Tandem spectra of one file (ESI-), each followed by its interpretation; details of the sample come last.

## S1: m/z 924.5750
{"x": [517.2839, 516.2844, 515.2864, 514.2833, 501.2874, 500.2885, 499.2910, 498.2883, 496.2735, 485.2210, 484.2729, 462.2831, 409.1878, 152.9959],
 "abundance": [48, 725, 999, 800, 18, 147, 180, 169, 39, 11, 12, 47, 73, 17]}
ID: Not annotated. RT 4.3 min. Collision energy 30.

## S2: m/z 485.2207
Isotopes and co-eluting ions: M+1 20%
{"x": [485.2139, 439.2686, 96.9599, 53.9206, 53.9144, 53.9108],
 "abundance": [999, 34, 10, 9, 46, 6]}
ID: No confident match or formula. RT 4.3 min. Collision energy 30.

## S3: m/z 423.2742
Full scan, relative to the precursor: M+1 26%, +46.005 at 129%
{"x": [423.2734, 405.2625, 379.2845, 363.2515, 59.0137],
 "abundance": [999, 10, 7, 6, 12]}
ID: Ion formula C24H39O6-; adduct and structure open. (p = 1.00). RT 4.3 min. Collision energy 30.
Peak assignments: 423.2734: C24H39O6- precursor; 379.2845: C23H39O4- loss of CO2; 59.0137: C2H3O2-

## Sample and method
Sample origin: Mus musculus
MS platform: Thermo Orbitrap Exploris 120
Preparation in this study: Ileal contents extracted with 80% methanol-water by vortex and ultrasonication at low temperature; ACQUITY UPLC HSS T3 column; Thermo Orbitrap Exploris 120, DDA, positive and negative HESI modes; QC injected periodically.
Treatment: saline control (gavage)
Time: 8 weeks
Strain: C57BL/6J
Material: ileal contents
Extract: 80% methanol-water
Dose: 0 mg/kg
Study: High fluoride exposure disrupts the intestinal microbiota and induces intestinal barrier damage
